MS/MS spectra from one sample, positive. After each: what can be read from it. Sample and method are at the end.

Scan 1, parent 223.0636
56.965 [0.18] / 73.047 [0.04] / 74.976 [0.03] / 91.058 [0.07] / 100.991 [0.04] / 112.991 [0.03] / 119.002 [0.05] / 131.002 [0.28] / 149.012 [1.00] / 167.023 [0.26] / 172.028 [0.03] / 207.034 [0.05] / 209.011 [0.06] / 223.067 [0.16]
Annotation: Not annotated. tR 89 s.

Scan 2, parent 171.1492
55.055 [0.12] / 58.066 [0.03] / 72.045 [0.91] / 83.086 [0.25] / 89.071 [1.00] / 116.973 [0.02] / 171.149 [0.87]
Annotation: Likely formula C9H18N2O ([M+H]+, ion C9H19N2O+). Confidence 0.90. tR 46 s.
Candidates for C9H18N2O [M+H]+, with the chance of each: 3-Cyclohexyl-1,1-dimethylurea, CN(C)C(=O)NC1CCCCC1 (28%) | not listed (72%)
Peak assignments: 55.055: C4H7+ | 72.045: C3H6NO+ loss of C6H13N | 83.086: C6H11+ loss of C3H8N2O | 89.071: C3H9N2O+ loss of C6H10 | 171.149: C9H19N2O+ (precursor)

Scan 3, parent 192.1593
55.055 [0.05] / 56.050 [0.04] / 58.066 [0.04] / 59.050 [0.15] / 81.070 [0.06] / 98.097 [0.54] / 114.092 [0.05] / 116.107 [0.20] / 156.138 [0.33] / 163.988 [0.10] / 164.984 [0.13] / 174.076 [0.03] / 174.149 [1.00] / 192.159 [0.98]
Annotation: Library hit: Triisopropanolamine; C9H21NO3; [M+H]+; CC(O)CN(CC(C)O)CC(C)O. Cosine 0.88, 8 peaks. tR 41 s.
Peak assignments: 59.050: C3H7O+ | 81.070: C6H9+ | 98.097: C6H12N+ loss of C3H10O3 | 114.092: C6H12NO+ loss of C3H10O2 | 116.107: C6H14NO+ loss of C3H8O2 | 156.138: C9H18NO+ loss of 2 H2O | 174.149: C9H20NO2+ loss of H2O | 192.159: C9H22NO3+ (precursor)

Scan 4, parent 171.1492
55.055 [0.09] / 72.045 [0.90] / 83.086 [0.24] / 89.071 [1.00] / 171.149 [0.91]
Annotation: Likely formula C9H18N2O ([M+H]+, ion C9H19N2O+). Confidence 0.90. tR 15 s.
Candidates for C9H18N2O [M+H]+, with the chance of each: 3-Cyclohexyl-1,1-dimethylurea, CN(C)C(=O)NC1CCCCC1 (28%) | not listed (72%)
Peak assignments: 55.055: C4H7+ | 72.045: C3H6NO+ loss of C6H13N | 83.086: C6H11+ loss of C3H8N2O | 89.071: C3H9N2O+ loss of C6H10 | 171.149: C9H19N2O+ (precursor)

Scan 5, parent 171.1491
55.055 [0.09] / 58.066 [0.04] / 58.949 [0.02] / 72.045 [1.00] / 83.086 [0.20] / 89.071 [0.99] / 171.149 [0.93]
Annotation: Likely formula C9H18N2O ([M+H]+, ion C9H19N2O+). Confidence 0.90. tR 71 s.
Candidates for C9H18N2O [M+H]+, with the chance of each: 3-Cyclohexyl-1,1-dimethylurea, CN(C)C(=O)NC1CCCCC1 (28%) | not listed (72%)
Peak assignments: 55.055: C4H7+ | 72.045: C3H6NO+ loss of C6H13N | 83.086: C6H11+ loss of C3H8N2O | 89.071: C3H9N2O+ loss of C6H10 | 171.149: C9H19N2O+ (precursor)

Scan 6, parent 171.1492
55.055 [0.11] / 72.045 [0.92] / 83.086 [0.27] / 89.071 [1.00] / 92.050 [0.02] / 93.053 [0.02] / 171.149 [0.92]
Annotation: Likely formula C9H18N2O ([M+H]+, ion C9H19N2O+). Confidence 0.90. tR 9 s.
Candidates for C9H18N2O [M+H]+, with the chance of each: 3-Cyclohexyl-1,1-dimethylurea, CN(C)C(=O)NC1CCCCC1 (28%) | not listed (72%)
Peak assignments: 55.055: C4H7+ | 72.045: C3H6NO+ loss of C6H13N | 83.086: C6H11+ loss of C3H8N2O | 89.071: C3H9N2O+ loss of C6H10 | 171.149: C9H19N2O+ (precursor)

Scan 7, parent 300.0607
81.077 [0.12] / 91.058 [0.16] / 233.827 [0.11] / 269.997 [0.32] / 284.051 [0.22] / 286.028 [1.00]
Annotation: Unassigned. tR 10 s.

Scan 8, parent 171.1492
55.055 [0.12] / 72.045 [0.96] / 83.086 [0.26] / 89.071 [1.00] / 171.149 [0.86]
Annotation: Likely formula C9H18N2O ([M+H]+, ion C9H19N2O+). Confidence 0.90. tR 4 s.
Candidates for C9H18N2O [M+H]+, with the chance of each: 3-Cyclohexyl-1,1-dimethylurea, CN(C)C(=O)NC1CCCCC1 (28%) | not listed (72%)
Peak assignments: 55.055: C4H7+ | 72.045: C3H6NO+ loss of C6H13N | 83.086: C6H11+ loss of C3H8N2O | 89.071: C3H9N2O+ loss of C6H10 | 171.149: C9H19N2O+ (precursor)

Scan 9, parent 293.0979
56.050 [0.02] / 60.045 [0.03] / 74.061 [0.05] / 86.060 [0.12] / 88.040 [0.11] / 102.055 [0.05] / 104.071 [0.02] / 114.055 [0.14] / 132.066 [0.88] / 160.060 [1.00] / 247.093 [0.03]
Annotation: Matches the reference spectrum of EDTA. Formula C10H16N2O8, ion [M+H]+, structure O=C(O)CN(CCN(CC(=O)O)CC(=O)O)CC(=O)O. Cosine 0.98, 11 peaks. tR 47 s.
Peak assignments: 56.050: C3H6N+ | 60.045: C2H6NO+ | 74.061: C3H8NO+ | 86.060: C4H8NO+ | 88.040: C3H6NO2+ | 102.055: C4H8NO2+ | 104.071: C4H10NO2+ | 114.055: C5H8NO2+ | 160.060: C6H10NO4+ | 247.093: C9H15N2O6+ loss of CH2O2

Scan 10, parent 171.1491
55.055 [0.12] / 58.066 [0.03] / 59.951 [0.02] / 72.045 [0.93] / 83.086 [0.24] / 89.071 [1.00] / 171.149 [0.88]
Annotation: Likely formula C9H18N2O ([M+H]+, ion C9H19N2O+). Confidence 0.90. tR 97 s.
Candidates for C9H18N2O [M+H]+, with the chance of each: 3-Cyclohexyl-1,1-dimethylurea, CN(C)C(=O)NC1CCCCC1 (28%) | not listed (72%)
Peak assignments: 55.055: C4H7+ | 72.045: C3H6NO+ loss of C6H13N | 83.086: C6H11+ loss of C3H8N2O | 89.071: C3H9N2O+ loss of C6H10 | 171.149: C9H19N2O+ (precursor)

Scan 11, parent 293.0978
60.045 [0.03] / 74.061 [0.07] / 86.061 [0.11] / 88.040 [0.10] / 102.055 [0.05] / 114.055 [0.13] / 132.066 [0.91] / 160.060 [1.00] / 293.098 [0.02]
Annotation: C10H16N2O8, seen as [M+H]+. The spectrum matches EDTA, O=C(O)CN(CCN(CC(=O)O)CC(=O)O)CC(=O)O (MSI level 2). tR 73 s.
Peak assignments: 60.045: C2H6NO+ | 74.061: C3H8NO+ | 86.061: C4H8NO+ | 88.040: C3H6NO2+ | 102.055: C4H8NO2+ | 114.055: C5H8NO2+ | 160.060: C6H10NO4+ | 293.098: C10H17N2O8+ (precursor)

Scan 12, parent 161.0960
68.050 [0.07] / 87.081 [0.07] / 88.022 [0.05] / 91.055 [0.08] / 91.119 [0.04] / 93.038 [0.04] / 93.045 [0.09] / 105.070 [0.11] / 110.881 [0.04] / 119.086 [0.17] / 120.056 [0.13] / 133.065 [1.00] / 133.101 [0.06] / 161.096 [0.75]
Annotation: The ion is C11H13O+. Confidence 1.00. tR 16 s.
Candidates for C11H14O2 [M+H-H2O]+, with the chance of each: 3-(4-ethylphenyl)propanoic Acid, CCc1ccc(CCC(=O)O)cc1 (12%) | Ethyl 3-phenylpropionate, CCOC(=O)CCc1ccccc1 (6%) | not listed (82%)
Peak assignments: 91.055: C7H7+ loss of C4H6O | 105.070: C8H9+ loss of C3H4O | 119.086: C9H11+ loss of C2H2O | 133.065: C9H9O+ loss of C2H4 | 133.101: C10H13+ loss of CO | 161.096: C11H13O+ (precursor)

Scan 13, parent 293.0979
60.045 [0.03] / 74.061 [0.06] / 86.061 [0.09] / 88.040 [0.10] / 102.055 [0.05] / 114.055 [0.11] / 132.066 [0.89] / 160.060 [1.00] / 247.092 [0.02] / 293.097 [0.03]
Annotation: [M+H]+ of EDTA (C10H16N2O8); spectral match. O=C(O)CN(CCN(CC(=O)O)CC(=O)O)CC(=O)O. tR 88 s.
Peak assignments: 60.045: C2H6NO+ | 74.061: C3H8NO+ | 86.061: C4H8NO+ | 88.040: C3H6NO2+ | 102.055: C4H8NO2+ | 114.055: C5H8NO2+ | 160.060: C6H10NO4+ | 247.092: C9H15N2O6+ loss of CH2O2 | 293.097: C10H17N2O8+ (precursor)

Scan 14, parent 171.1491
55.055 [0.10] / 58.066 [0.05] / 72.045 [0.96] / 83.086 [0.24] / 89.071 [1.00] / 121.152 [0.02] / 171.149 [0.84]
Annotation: Likely formula C9H18N2O ([M+H]+, ion C9H19N2O+). Confidence 0.90. tR 87 s.
Candidates for C9H18N2O [M+H]+, with the chance of each: 3-Cyclohexyl-1,1-dimethylurea, CN(C)C(=O)NC1CCCCC1 (28%) | not listed (72%)
Peak assignments: 55.055: C4H7+ | 58.066: C3H8N+ | 72.045: C3H6NO+ loss of C6H13N | 83.086: C6H11+ loss of C3H8N2O | 89.071: C3H9N2O+ loss of C6H10 | 171.149: C9H19N2O+ (precursor)

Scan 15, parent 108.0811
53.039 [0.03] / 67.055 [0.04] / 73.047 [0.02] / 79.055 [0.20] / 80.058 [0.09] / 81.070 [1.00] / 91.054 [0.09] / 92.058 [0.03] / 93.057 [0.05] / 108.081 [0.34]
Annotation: The ion is C7H10N+. Confidence 0.99. tR 11 s.
Peak assignments: 67.055: C5H7+ loss of C2H3N | 79.055: C6H7+ loss of CH3N | 81.070: C6H9+ loss of HCN | 91.054: C7H7+ loss of NH3 | 108.081: C7H10N+ (precursor)

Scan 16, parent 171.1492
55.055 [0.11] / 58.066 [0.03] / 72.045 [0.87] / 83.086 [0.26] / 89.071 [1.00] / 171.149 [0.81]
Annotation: Likely formula C9H18N2O ([M+H]+, ion C9H19N2O+). Confidence 0.90. tR 39 s.
Candidates for C9H18N2O [M+H]+, with the chance of each: 3-Cyclohexyl-1,1-dimethylurea, CN(C)C(=O)NC1CCCCC1 (28%) | not listed (72%)
Peak assignments: 55.055: C4H7+ | 72.045: C3H6NO+ loss of C6H13N | 83.086: C6H11+ loss of C3H8N2O | 89.071: C3H9N2O+ loss of C6H10 | 171.149: C9H19N2O+ (precursor)

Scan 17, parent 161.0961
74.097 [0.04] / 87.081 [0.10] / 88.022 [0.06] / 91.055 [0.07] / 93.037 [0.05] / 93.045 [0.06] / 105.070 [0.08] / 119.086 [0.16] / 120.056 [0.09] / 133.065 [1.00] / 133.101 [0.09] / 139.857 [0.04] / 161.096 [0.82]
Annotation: The ion is C11H13O+. Confidence 1.00. tR 11 s.
Peak assignments: 91.055: C7H7+ loss of C4H6O | 105.070: C8H9+ loss of C3H4O | 119.086: C9H11+ loss of C2H2O | 133.065: C9H9O+ loss of C2H4 | 133.101: C10H13+ loss of CO | 161.096: C11H13O+ (precursor)

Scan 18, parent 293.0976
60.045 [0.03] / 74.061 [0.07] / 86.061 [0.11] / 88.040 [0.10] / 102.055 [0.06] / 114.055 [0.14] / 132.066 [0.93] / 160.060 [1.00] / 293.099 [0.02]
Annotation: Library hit: EDTA; C10H16N2O8; [M+H]+; O=C(O)CN(CCN(CC(=O)O)CC(=O)O)CC(=O)O. tR 102 s.
Peak assignments: 60.045: C2H6NO+ | 74.061: C3H8NO+ | 86.061: C4H8NO+ | 88.040: C3H6NO2+ | 102.055: C4H8NO2+ | 114.055: C5H8NO2+ | 160.060: C6H10NO4+ | 293.099: C10H17N2O8+ (precursor)

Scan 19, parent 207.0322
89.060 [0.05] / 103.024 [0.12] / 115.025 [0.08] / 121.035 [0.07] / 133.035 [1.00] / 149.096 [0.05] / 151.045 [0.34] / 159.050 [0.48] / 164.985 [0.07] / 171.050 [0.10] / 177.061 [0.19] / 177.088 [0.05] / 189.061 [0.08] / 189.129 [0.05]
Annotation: No annotation. tR 18 s.

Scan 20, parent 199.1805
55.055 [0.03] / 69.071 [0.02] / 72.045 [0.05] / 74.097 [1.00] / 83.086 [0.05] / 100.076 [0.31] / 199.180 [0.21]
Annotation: Likely formula C11H22N2O ([M+H]+, ion C11H23N2O+). Likely class: Organic carbonic acids and derivatives. Confidence 0.96. tR 11 s.
Candidates for C11H22N2O [M+H]+, with the chance of each: 3-cyclohexyl-1,1-diethylurea, CCN(CC)C(=O)NC1CCCCC1 (20%) | not listed (80%)
Peak assignments: 72.045: C3H6NO+ | 74.097: C4H12N+ | 83.086: C6H11+ | 100.076: C5H10NO+ loss of C6H13N | 199.180: C11H23N2O+ (precursor)

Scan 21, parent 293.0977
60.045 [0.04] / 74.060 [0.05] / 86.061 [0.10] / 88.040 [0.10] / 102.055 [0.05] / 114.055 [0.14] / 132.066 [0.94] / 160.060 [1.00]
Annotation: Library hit: EDTA; C10H16N2O8; [M+H]+; O=C(O)CN(CCN(CC(=O)O)CC(=O)O)CC(=O)O. tR 29 s.
Peak assignments: 60.045: C2H6NO+ | 74.060: C3H8NO+ | 86.061: C4H8NO+ | 88.040: C3H6NO2+ | 102.055: C4H8NO2+ | 114.055: C5H8NO2+ | 160.060: C6H10NO4+

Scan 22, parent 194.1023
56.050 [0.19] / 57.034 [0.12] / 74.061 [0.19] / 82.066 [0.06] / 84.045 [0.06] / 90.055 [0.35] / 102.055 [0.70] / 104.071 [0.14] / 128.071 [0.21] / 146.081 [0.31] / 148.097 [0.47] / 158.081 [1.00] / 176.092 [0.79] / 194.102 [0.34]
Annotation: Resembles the [M+H]+ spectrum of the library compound (O=C(O)C(CO)NCC(O)C(O)CO, m/z 210.0972); the precursor differs by -O. Ion C7H16NO5+, neutral C7H15NO5. The formula is firmer than the structure. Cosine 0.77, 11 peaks. tR 21 s.
Peak assignments: 56.050: C3H6N+ | 74.061: C3H8NO+ | 90.055: C3H8NO2+ | 102.055: C4H8NO2+ loss of C3H8O3 | 104.071: C4H10NO2+ loss of C3H6O3 | 128.071: C6H10NO2+ loss of CH6O3 | 146.081: C6H12NO3+ loss of CH4O2 | 148.097: C6H14NO3+ loss of CH2O2 | 158.081: C7H12NO3+ loss of 2 H2O | 176.092: C7H14NO4+ loss of H2O | 194.102: C7H16NO5+ (precursor)

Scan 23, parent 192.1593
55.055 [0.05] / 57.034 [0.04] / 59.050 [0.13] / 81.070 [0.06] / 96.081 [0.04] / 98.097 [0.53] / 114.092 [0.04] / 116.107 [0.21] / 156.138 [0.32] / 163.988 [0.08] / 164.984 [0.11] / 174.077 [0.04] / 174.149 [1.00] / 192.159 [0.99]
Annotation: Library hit: Triisopropanolamine; C9H21NO3; [M+H]+; CC(O)CN(CC(C)O)CC(C)O. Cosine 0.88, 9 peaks. tR 70 s.
Peak assignments: 59.050: C3H7O+ | 81.070: C6H9+ | 96.081: C6H10N+ loss of C3H12O3 | 98.097: C6H12N+ loss of C3H10O3 | 114.092: C6H12NO+ loss of C3H10O2 | 116.107: C6H14NO+ loss of C3H8O2 | 156.138: C9H18NO+ loss of 2 H2O | 174.149: C9H20NO2+ loss of H2O | 192.159: C9H22NO3+ (precursor)

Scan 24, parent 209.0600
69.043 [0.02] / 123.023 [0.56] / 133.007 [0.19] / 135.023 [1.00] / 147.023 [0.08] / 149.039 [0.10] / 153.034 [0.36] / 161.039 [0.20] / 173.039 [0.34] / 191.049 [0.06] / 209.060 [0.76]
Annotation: Precursor ion composition C14H9O2+; no structure assigned. tR 27 s.

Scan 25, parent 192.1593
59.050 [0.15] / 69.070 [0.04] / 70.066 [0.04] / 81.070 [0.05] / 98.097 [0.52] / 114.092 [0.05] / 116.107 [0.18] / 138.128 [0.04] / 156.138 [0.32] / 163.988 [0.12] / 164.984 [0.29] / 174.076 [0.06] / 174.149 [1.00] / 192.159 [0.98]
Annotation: Formula C9H21NO3, ion [M+H]+. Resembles Triisopropanolamine (CC(O)CN(CC(C)O)CC(C)O) but not peak for peak; possibly an isomer. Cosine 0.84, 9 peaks. tR 64 s.
Peak assignments: 59.050: C3H7O+ | 81.070: C6H9+ | 98.097: C6H12N+ loss of C3H10O3 | 114.092: C6H12NO+ loss of C3H10O2 | 116.107: C6H14NO+ loss of C3H8O2 | 138.128: C9H16N+ loss of 3 H2O | 156.138: C9H18NO+ loss of 2 H2O | 174.149: C9H20NO2+ loss of H2O | 192.159: C9H22NO3+ (precursor)

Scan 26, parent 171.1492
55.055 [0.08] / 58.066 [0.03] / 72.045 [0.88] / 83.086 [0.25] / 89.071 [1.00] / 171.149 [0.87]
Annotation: Likely formula C9H18N2O ([M+H]+, ion C9H19N2O+). Confidence 0.91. tR 76 s.
Candidates for C9H18N2O [M+H]+, with the chance of each: 3-Cyclohexyl-1,1-dimethylurea, CN(C)C(=O)NC1CCCCC1 (28%) | not listed (72%)
Peak assignments: 55.055: C4H7+ | 72.045: C3H6NO+ loss of C6H13N | 83.086: C6H11+ loss of C3H8N2O | 89.071: C3H9N2O+ loss of C6H10 | 171.149: C9H19N2O+ (precursor)

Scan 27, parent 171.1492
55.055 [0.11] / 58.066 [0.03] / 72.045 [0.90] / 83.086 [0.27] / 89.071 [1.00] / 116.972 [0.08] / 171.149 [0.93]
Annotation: Likely formula C9H18N2O ([M+H]+, ion C9H19N2O+). Confidence 0.90. tR 57 s.
Candidates for C9H18N2O [M+H]+, with the chance of each: 3-Cyclohexyl-1,1-dimethylurea, CN(C)C(=O)NC1CCCCC1 (28%) | not listed (72%)
Peak assignments: 55.055: C4H7+ | 72.045: C3H6NO+ loss of C6H13N | 83.086: C6H11+ loss of C3H8N2O | 89.071: C3H9N2O+ loss of C6H10 | 171.149: C9H19N2O+ (precursor)

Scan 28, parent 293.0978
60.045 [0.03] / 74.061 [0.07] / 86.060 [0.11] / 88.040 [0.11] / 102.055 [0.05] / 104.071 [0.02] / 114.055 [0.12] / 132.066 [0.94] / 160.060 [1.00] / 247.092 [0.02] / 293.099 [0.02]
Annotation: EDTA, C10H16N2O8, [M+H]+, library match (level 2). SMILES O=C(O)CN(CCN(CC(=O)O)CC(=O)O)CC(=O)O. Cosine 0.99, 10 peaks. tR 83 s.
Peak assignments: 60.045: C2H6NO+ | 74.061: C3H8NO+ | 86.060: C4H8NO+ | 88.040: C3H6NO2+ | 102.055: C4H8NO2+ | 104.071: C4H10NO2+ | 114.055: C5H8NO2+ | 160.060: C6H10NO4+ | 247.092: C9H15N2O6+ loss of CH2O2 | 293.099: C10H17N2O8+ (precursor)

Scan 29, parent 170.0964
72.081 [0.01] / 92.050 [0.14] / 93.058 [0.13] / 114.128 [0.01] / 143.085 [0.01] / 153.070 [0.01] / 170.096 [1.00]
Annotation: The ion is C12H12N+. Confidence 1.00. tR 16 s.
Peak assignments: 92.050: C6H6N+ loss of C6H6 | 93.058: C6H7N+• | 143.085: C11H11+ loss of HCN | 153.070: C12H9+ loss of NH3 | 170.096: C12H12N+ (precursor)

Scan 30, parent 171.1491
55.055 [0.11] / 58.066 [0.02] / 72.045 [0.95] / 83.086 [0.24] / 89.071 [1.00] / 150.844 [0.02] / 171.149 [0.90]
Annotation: Likely formula C9H18N2O ([M+H]+, ion C9H19N2O+). Confidence 0.90. tR 33 s.
Candidates for C9H18N2O [M+H]+, with the chance of each: 3-Cyclohexyl-1,1-dimethylurea, CN(C)C(=O)NC1CCCCC1 (28%) | not listed (72%)
Peak assignments: 55.055: C4H7+ | 72.045: C3H6NO+ loss of C6H13N | 83.086: C6H11+ loss of C3H8N2O | 89.071: C3H9N2O+ loss of C6H10 | 171.149: C9H19N2O+ (precursor)

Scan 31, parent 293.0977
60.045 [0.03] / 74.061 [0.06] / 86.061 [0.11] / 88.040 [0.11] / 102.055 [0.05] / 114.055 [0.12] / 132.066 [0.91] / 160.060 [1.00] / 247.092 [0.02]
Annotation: Level 2: EDTA | C10H16N2O8 | [M+H]+ | O=C(O)CN(CCN(CC(=O)O)CC(=O)O)CC(=O)O. tR 95 s.
Peak assignments: 60.045: C2H6NO+ | 74.061: C3H8NO+ | 86.061: C4H8NO+ | 88.040: C3H6NO2+ | 102.055: C4H8NO2+ | 114.055: C5H8NO2+ | 160.060: C6H10NO4+ | 247.092: C9H15N2O6+ loss of CH2O2

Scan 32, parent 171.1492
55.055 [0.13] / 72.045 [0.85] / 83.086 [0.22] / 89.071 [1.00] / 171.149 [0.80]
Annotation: Likely formula C9H18N2O ([M+H]+, ion C9H19N2O+). Confidence 0.91. tR 27 s.
Candidates for C9H18N2O [M+H]+, with the chance of each: 3-Cyclohexyl-1,1-dimethylurea, CN(C)C(=O)NC1CCCCC1 (28%) | not listed (72%)
Peak assignments: 55.055: C4H7+ | 72.045: C3H6NO+ loss of C6H13N | 83.086: C6H11+ loss of C3H8N2O | 89.071: C3H9N2O+ loss of C6H10 | 171.149: C9H19N2O+ (precursor)

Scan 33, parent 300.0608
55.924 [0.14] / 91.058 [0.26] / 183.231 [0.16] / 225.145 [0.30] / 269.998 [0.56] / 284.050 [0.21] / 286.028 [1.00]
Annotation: Unknown. tR 15 s.

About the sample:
Acquired on: Q Exactive HF
Run type: blank
Title: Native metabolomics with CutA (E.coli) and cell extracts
Tags: Native metabolomics, CutA
